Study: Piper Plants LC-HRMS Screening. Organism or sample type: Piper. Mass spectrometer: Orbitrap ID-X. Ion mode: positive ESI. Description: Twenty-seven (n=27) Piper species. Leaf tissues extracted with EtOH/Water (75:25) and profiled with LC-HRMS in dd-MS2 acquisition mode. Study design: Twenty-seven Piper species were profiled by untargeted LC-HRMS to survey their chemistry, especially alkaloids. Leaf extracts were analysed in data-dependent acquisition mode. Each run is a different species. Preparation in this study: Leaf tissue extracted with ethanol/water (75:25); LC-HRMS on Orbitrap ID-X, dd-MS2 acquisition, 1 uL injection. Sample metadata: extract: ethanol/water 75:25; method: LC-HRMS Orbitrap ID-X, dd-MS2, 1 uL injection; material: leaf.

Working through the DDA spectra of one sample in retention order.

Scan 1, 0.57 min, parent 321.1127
103.0541(7.6) C8H7+
131.0493(35.6) C9H7O+
135.0443(33.3) C8H7O2+
149.0599(100.0) C9H9O2+
161.0601(88.4) C10H9O2+
173.0603(21.4) C11H9O2+
199.0767(4.9)
233.0978(4.7)
276.9328(4.1)
Result: The ion is C20H17O4+. Confidence 0.99.

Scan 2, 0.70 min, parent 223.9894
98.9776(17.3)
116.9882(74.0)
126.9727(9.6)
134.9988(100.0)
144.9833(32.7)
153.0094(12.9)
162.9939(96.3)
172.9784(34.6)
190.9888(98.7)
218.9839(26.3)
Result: No annotation.

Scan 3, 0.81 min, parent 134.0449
70.0286(6.0) C3H4NO+ loss of CH2O2 + H2O
70.0650(41.9)
71.0490(16.8)
74.0235(100.0) C2H4NO2+ loss of C2H4O2
88.0391(32.5) C3H6NO2+ loss of CH2O2
88.0755(13.6)
Result: The ion is C4H8NO4+. Likely class: Carboxylic acids and derivatives. Confidence 1.00.

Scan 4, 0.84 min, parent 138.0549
53.0385(6.2) C4H5+ loss of C3H3NO2
55.9343(10.0)
65.0385(6.3) C5H5+ loss of C2H3NO2
67.0541(5.3) C5H7+ loss of C2HNO2
93.0572(5.4)
94.0650(91.1) C6H8N+ loss of CO2
96.0443(17.1) C5H6NO+ loss of C2H2O
110.0600(73.9) C6H8NO+ loss of CO
138.0550(100.0) precursor
Result: The ion is C7H8NO2+. Likely class: Pyridines and derivatives. Confidence 1.00.

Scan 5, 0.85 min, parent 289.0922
69.0333(32.7) C4H5O+
71.0490(19.5) C4H7O+
81.0333(54.2) C5H5O+
85.0282(26.1) C4H5O2+
97.0283(23.5) C5H5O2+
98.9841(23.2)
99.0439(32.6) C5H7O2+
109.0283(66.0) C6H5O2+
113.0166(14.1)
127.0389(100.0) C6H7O3+
Result: The ion is C12H17O8+. Confidence 1.00.

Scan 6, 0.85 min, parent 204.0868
68.0493(58.7) C4H6N+
70.0650(30.8) C4H8N+
84.0442(100.0) C4H6NO+
85.0282(24.9) C4H5O2+
96.0443(40.5) C5H6NO+
97.0283(32.6) C5H5O2+
112.0756(75.5) C6H10NO+ loss of C2H4O4
138.0551(30.3) C7H8NO2+ loss of CH6O3
140.0706(25.7) C7H10NO2+ loss of CH2O2 + H2O
142.0863(26.1) C7H12NO2+ loss of CH2O3
Result: The ion is C8H14NO5+. Confidence 1.00.

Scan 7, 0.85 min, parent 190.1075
55.9343(4.0)
57.0334(17.6) C3H5O+
58.0650(36.3) C3H8N+
59.0728(23.9)
60.0807(85.8) C3H10N+
85.0282(100.0) C4H5O2+
Result: The ion is C8H16NO4+. Confidence 1.00.

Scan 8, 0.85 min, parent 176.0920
55.9343(7.0)
57.0334(4.3) C3H5O+
70.0650(4.4) C4H8N+
84.0806(100.0) C5H10N+ loss of C2H4O4
85.0282(17.4) C4H5O2+ loss of C3H9NO2
130.0862(66.6) C6H12NO2+ loss of CH2O2
Result: Likely formula C7H13NO4 ([M+H]+, ion C7H14NO4+). Likely class: Carboxylic acids and derivatives. Confidence 0.99.

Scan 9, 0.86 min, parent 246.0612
55.0177(33.0) C3H3O+
70.0285(19.0) C3H4NO+
73.0281(35.1) C3H5O2+
74.0234(36.3) C2H4NO2+
82.0285(17.3) C4H4NO+
85.0282(32.3) C4H5O2+
95.0126(33.9) C5H3O2+
100.0391(22.8) C4H6NO2+
128.0340(100.0) C5H6NO3+
174.0400(32.9) C6H8NO5+ loss of C3H4O2
Result: The ion is C9H12NO7+. Likely class: Carboxylic acids and derivatives. Confidence 0.96.

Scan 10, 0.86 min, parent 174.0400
55.0541(46.9) C4H7+
55.9343(19.3)
68.0493(24.8) C4H6N+
70.0650(100.0)
71.0490(23.8) C4H7O+
82.0286(20.1) C4H4NO+ loss of C2H4O4
82.0650(75.5)
114.0549(54.4)
128.0341(40.5) C5H6NO3+ loss of CH2O2
128.0706(39.4)
Result: Ion formula probably C6H8NO5+. Confidence 0.86.

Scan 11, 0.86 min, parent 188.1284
55.0541(13.2) C4H7+
56.0495(13.6) C3H6N+
57.0334(43.9) C3H5O+
57.0698(10.1) C4H9+
60.0807(100.0) C3H10N+
67.0541(31.5) C5H7+
84.0442(30.7) C4H6NO+
96.0807(27.2) C6H10N+ loss of C3H8O3
128.0707(11.6) C6H10NO2+ loss of C3H8O
144.1385(24.3) C8H18NO+ loss of CO2
Result: The ion is C9H18NO3+. Confidence 1.00.

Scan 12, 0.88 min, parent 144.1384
57.0334(7.9) C3H5O+ loss of C5H13N
57.0698(58.0) C4H9+ loss of C4H9NO
57.9347(4.6)
58.0650(24.9) C3H8N+ loss of C5H10O
60.0807(76.6) C3H10N+ loss of C5H8O
67.0541(100.0) C5H7+ loss of C3H11NO
84.0807(25.2) C5H10N+ loss of C3H8O
85.0282(4.7)
85.0646(63.9) C5H9O+ loss of C3H9N
144.1383(5.6) precursor
Result: The ion is C8H18NO+. Confidence 1.00.

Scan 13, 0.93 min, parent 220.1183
55.0545(24.0) C4H7+
71.0732(14.0)
72.0810(91.6) C4H10N+
84.0447(100.0) C4H6NO+
85.0288(40.3) C4H5O2+
98.0606(40.5) C5H8NO+
110.0970(45.5) C7H12N+
138.0923(20.7)
156.1032(17.5)
174.1139(16.2)
Result: Likely formula C9H17NO5 ([M+H]+, ion C9H18NO5+). Likely class: Carboxylic acids and derivatives. Confidence 0.99.

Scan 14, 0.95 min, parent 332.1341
85.0282(5.3) C4H5O2+
108.0805(100.0) C7H10N+
124.0755(6.1) C7H10NO+
134.0599(5.2) C8H8NO+
136.0757(13.0) C8H10NO+
152.0705(70.8) C8H10NO2+
154.0499(10.7) C7H8NO3+
Result: The ion is C14H22NO8+. Likely class: Pyridines and derivatives. Confidence 1.00.

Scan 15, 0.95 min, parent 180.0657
55.9345(4.1)
79.0539(7.4) C6H7+
106.0650(10.2) C7H8N+ loss of C2H2O3
120.0443(5.8) C7H6NO+ loss of C2H4O2
126.0548(16.1) C6H8NO2+ loss of C3H2O
134.0600(100.0) C8H8NO+ loss of CH2O2
135.0677(50.8) C8H9NO+•
152.0704(6.0) C8H10NO2+ loss of CO
180.0656(97.0) precursor
Result: Likely formula C9H9NO3 ([M+H]+, ion C9H10NO3+). Confidence 0.87.

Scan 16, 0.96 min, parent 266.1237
62.0599(100.0) C2H8NO+
69.0333(8.1) C4H5O+
85.0282(18.1) C4H5O2+
86.0598(47.1) C4H8NO+
87.0438(9.3) C4H7O2+
97.0283(6.4) C5H5O2+
104.0704(51.4) C4H10NO2+
Result: The ion is C10H20NO7+. Confidence 0.99.

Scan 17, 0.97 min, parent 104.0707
58.0650(46.3) C3H8N+ loss of CH2O2
60.0807(100.0) C3H10N+ loss of CO2
62.0601(4.7) C2H8NO+ loss of C2H2O
62.9288(5.8)
86.0598(4.1) C4H8NO+ loss of H2O
Result: The ion is C4H10NO2+. Confidence 1.00.

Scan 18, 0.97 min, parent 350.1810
69.0335(6.4) C4H5O+
84.0808(7.1) C5H10N+
85.0284(15.0) C4H5O2+
97.0284(6.3) C5H5O2+
142.1228(33.7) C8H16NO+
170.1177(32.0) C9H16NO2+
188.1281(100.0) C9H18NO3+
Result: Likely formula C15H27NO8 ([M+H]+, ion C15H28NO8+). Confidence 0.75.

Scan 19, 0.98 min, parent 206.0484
55.0541(60.2) C4H7+
56.0494(100.0) C3H6N+
60.0443(44.8) C2H6NO+
74.0599(30.5) C3H8NO+
83.0490(47.8) C5H7O+
100.0755(33.0) C5H10NO+
101.0596(17.0) C5H9O2+
114.0371(37.7) C5H8NS+ loss of C2H4O4
146.0811(23.4) C6H12NO3+ loss of COS
160.0427(16.7) C6H10NO2S+ loss of CH2O2
Result: Likely formula C7H11NO4S ([M+H]+, ion C7H12NO4S+). Confidence 0.84.

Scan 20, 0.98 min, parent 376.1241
85.0284(4.6) C4H5O2+
90.9477(4.3)
122.0601(4.8) C7H8NO+
145.9662(9.5)
149.9611(6.9)
168.0657(60.4) C8H10NO3+
191.9716(4.6)
196.0606(10.9) C9H10NO4+
214.0713(100.0) C9H12NO5+
Result: Likely formula C15H21NO10 ([M+H]+, ion C15H22NO10+). Confidence 0.95.
